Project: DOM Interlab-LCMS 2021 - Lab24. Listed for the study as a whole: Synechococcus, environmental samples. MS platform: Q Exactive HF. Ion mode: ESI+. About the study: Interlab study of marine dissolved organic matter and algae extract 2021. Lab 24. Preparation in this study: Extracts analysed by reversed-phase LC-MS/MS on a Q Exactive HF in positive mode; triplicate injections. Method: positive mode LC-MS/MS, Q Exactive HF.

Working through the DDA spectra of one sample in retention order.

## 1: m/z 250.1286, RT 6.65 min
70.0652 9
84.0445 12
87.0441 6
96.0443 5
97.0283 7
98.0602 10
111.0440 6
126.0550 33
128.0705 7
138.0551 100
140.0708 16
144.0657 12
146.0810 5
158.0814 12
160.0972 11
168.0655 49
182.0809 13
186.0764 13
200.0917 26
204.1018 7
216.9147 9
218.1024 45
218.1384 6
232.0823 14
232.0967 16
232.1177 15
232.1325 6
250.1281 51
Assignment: C10H20NO6+; most likely C10H19NO6 as [M+H]+. No structure assigned. Class: Organooxygen compounds.
Fragment ions: 250.1281 C10H20NO6+ (precursor); 232.1177 C10H18NO5+; 218.1024 C9H16NO5+; 200.0917 C9H14NO4+; 186.0764 C8H12NO4+; 182.0809 C9H12NO3+; 168.0655 C8H10NO3+; 160.0972 C7H14NO3+; 158.0814 C7H12NO3+; 146.0810 C6H12NO3+; 144.0657 C6H10NO3+; 140.0708 C7H10NO2+; 138.0551 C7H8NO2+; 128.0705 C6H10NO2+; 126.0550 C6H8NO2+; 111.0440 C6H7O2+; 98.0602 C5H8NO+; 97.0283 C5H5O2+; 96.0443 C5H6NO+; 87.0441 C4H7O2+; 84.0445 C4H6NO+; 70.0652 C4H8N+

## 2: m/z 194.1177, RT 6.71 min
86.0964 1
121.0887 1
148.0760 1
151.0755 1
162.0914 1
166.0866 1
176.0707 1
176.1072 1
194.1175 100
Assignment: Ion formula C11H16NO2+; adduct and structure open.
Fragment ions: 194.1175 C11H16NO2+ (precursor); 176.1072 C11H14NO+; 166.0866 C9H12NO2+; 162.0914 C10H12NO+; 151.0755 C9H11O2+; 148.0760 C9H10NO+; 121.0887 C8H11N+•; 86.0964 C5H12N+

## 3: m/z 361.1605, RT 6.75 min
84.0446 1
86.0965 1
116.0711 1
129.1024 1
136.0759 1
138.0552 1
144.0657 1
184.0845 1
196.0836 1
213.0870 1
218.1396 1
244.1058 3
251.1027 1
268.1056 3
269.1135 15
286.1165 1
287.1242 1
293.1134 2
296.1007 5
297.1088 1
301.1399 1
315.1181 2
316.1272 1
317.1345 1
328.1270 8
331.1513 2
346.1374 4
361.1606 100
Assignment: C15H25N2O8+; most likely C15H24N2O8 as [M+H]+. No structure assigned. Class: Carboxylic acids and derivatives.
Fragment ions: 361.1606 C15H25N2O8+ (precursor); 346.1374 C14H22N2O8+•; 328.1270 C14H20N2O7+•; 317.1345 C13H21N2O7+; 315.1181 C13H19N2O7+; 301.1399 C13H21N2O6+; 297.1088 C13H17N2O6+; 296.1007 C13H16N2O6+•; 293.1134 C14H17N2O5+; 287.1242 C12H19N2O6+; 269.1135 C12H17N2O5+; 268.1056 C12H16N2O5+•; 251.1027 C12H15N2O4+; 244.1058 C10H16N2O5+•; 218.1396 C10H20NO4+; 213.0870 C9H13N2O4+; 144.0657 C6H10NO3+; 138.0552 C7H8NO2+; 136.0759 C8H10NO+; 129.1024 C6H13N2O+; 116.0711 C5H10NO2+; 86.0965 C5H12N+; 84.0446 C4H6NO+

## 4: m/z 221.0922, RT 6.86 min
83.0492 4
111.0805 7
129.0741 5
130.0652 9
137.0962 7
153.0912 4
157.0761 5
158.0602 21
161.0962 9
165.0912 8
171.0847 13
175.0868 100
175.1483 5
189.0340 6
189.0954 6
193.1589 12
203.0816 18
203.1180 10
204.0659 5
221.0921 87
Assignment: Ion formula C11H13N2O3+; adduct and structure open.
Fragment ions: 221.0921 C11H13N2O3+ (precursor); 204.0659 C11H10NO3+; 203.0816 C11H11N2O2+; 175.0868 C10H11N2O+; 165.0912 C10H13O2+; 158.0602 C10H8NO+; 157.0761 C10H9N2+; 153.0912 C9H13O2+; 137.0962 C9H13O+; 130.0652 C9H8N+; 111.0805 C7H11O+; 83.0492 C5H7O+

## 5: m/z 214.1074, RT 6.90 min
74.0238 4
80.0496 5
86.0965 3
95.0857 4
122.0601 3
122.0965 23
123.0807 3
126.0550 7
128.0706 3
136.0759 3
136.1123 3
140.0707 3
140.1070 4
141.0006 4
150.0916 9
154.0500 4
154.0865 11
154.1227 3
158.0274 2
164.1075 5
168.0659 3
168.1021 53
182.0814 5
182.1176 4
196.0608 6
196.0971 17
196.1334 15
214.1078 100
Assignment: Ion formula C10H16NO4+; adduct and structure open.
Fragment ions: 214.1078 C10H16NO4+ (precursor); 196.0971 C10H14NO3+; 182.0814 C9H12NO3+; 168.1021 C9H14NO2+; 168.0659 C8H10NO3+; 154.0865 C8H12NO2+; 154.0500 C7H8NO3+; 150.0916 C9H12NO+; 140.1070 C8H14NO+; 140.0707 C7H10NO2+; 136.1123 C9H14N+; 136.0759 C8H10NO+; 128.0706 C6H10NO2+; 126.0550 C6H8NO2+; 123.0807 C8H11O+; 122.0965 C8H12N+; 122.0601 C7H8NO+; 95.0857 C7H11+; 86.0965 C5H12N+; 80.0496 C5H6N+; 74.0238 C2H4NO2+

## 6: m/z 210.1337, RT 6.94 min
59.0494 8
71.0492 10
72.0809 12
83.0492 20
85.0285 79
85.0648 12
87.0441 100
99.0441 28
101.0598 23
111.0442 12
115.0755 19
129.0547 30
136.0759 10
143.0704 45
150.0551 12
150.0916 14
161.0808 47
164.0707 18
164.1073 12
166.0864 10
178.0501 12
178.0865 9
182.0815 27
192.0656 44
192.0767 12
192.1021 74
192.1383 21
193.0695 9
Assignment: C8H20NO5+; most likely C8H16O5 as [M+NH4]+. No structure assigned. Class: Organooxygen compounds.
Fragment ions: 161.0808 C7H13O4+; 143.0704 C7H11O3+; 129.0547 C6H9O3+; 115.0755 C6H11O2+; 111.0442 C6H7O2+; 101.0598 C5H9O2+; 99.0441 C5H7O2+; 87.0441 C4H7O2+; 85.0648 C5H9O+; 85.0285 C4H5O2+; 83.0492 C5H7O+; 71.0492 C4H7O+; 59.0494 C3H7O+

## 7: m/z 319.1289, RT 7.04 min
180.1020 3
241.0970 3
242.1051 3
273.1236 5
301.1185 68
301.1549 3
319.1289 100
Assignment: Ion formula C16H19N2O5+; adduct and structure open.
Fragment ions: 319.1289 C16H19N2O5+ (precursor); 301.1185 C16H17N2O4+; 273.1236 C15H17N2O3+; 241.0970 C14H13N2O2+; 180.1020 C10H14NO2+

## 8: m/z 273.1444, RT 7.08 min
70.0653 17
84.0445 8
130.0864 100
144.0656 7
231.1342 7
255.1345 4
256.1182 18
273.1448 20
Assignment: C12H21N2O5+; most likely C12H20N2O5 as [M+H]+. No structure assigned. Class: Carboxylic acids and derivatives.
Chance of each structure for C12H20N2O5 [M+H]+: COC(=O)C(N)CCC(=O)N1CCCC1C(=O)OC (in silico) 0.17; none of these 0.83
Fragment ions: 273.1448 C12H21N2O5+ (precursor); 256.1182 C12H18NO5+; 255.1345 C12H19N2O4+; 231.1342 C10H19N2O4+; 144.0656 C6H10NO3+; 130.0864 C6H12NO2+; 84.0445 C4H6NO+; 70.0653 C4H8N+

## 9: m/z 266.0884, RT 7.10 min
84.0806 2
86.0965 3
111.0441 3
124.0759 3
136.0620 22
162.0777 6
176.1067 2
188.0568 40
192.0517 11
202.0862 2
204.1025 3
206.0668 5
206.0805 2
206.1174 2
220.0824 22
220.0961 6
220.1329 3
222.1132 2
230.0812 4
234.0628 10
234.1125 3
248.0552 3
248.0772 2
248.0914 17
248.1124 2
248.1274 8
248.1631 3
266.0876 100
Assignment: C10H12N5O4+; most likely C10H11N5O4 as [M+H]+. No structure assigned. Class: Carboxylic acids and derivatives.
Chance of each structure for C10H11N5O4 [M+H]+: COC(=O)CC(Nc1ncnc2nc[nH]c12)C(=O)O (in silico) 0.10; 2-(7H-purin-6-ylamino)pentanedioic acid, O=C(O)CCC(Nc1ncnc2nc[nH]c12)C(=O)O 0.04; none of these 0.86
Fragment ions: 266.0876 C10H12N5O4+ (precursor); 248.0772 C10H10N5O3+; 234.0628 C9H8N5O3+; 220.0824 C9H10N5O2+; 206.0668 C8H8N5O2+; 192.0517 C7H6N5O2+; 188.0568 C8H6N5O+; 162.0777 C7H8N5+; 136.0620 C5H6N5+; 124.0759 C7H10NO+; 111.0441 C6H7O2+

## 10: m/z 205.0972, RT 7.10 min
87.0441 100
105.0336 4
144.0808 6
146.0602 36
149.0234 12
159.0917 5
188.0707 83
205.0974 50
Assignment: Ion formula C11H13N2O2+; adduct and structure open. Class: Indoles and derivatives. Possibly formed in the source.
Fragment ions: 205.0974 C11H13N2O2+ (precursor); 188.0707 C11H10NO2+; 159.0917 C10H11N2+; 146.0602 C9H8NO+; 144.0808 C10H10N+; 105.0336 C7H5O+; 87.0441 C4H7O2+

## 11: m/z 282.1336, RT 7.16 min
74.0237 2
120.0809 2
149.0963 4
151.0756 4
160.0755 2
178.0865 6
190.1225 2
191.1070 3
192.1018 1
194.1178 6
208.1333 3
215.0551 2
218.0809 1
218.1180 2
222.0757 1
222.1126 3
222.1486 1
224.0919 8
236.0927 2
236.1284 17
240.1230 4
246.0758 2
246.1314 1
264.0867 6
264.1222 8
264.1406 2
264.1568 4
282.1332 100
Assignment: C14H20NO5+; most likely C14H19NO5 as [M+H]+. No structure assigned.
Fragment ions: 282.1332 C14H20NO5+ (precursor); 240.1230 C12H18NO4+; 236.1284 C13H18NO3+; 236.0927 C12H14NO4+; 224.0919 C11H14NO4+; 222.1126 C12H16NO3+; 222.0757 C11H12NO4+; 218.1180 C13H16NO2+; 218.0809 C12H12NO3+; 208.1333 C12H18NO2+; 194.1178 C11H16NO2+; 192.1018 C11H14NO2+; 191.1070 C12H15O2+; 190.1225 C12H16NO+; 178.0865 C10H12NO2+; 160.0755 C10H10NO+; 151.0756 C9H11O2+; 149.0963 C10H13O+; 120.0809 C8H10N+; 74.0237 C2H4NO2+

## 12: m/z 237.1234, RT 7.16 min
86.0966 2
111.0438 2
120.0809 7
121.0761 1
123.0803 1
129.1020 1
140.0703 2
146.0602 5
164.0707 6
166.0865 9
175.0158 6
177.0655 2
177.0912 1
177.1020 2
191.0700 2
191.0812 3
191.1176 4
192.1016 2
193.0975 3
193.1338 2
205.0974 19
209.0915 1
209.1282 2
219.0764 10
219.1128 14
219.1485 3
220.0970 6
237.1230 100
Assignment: Ion formula C12H17N2O3+; adduct and structure open.
Fragment ions: 237.1230 C12H17N2O3+ (precursor); 220.0970 C12H14NO3+; 219.1128 C12H15N2O2+; 209.1282 C11H17N2O2+; 209.0915 C10H13N2O3+; 205.0974 C11H13N2O2+; 193.1338 C11H17N2O+; 193.0975 C10H13N2O2+; 192.1016 C11H14NO2+; 191.1176 C11H15N2O+; 191.0812 C10H11N2O2+; 191.0700 C11H11O3+; 177.1020 C10H13N2O+; 177.0912 C11H13O2+; 177.0655 C9H9N2O2+; 166.0865 C9H12NO2+; 164.0707 C9H10NO2+; 146.0602 C9H8NO+; 140.0703 C7H10NO2+; 129.1020 C6H13N2O+; 123.0803 C8H11O+; 121.0761 C7H9N2+; 120.0809 C8H10N+; 111.0438 C6H7O2+; 86.0966 C5H12N+
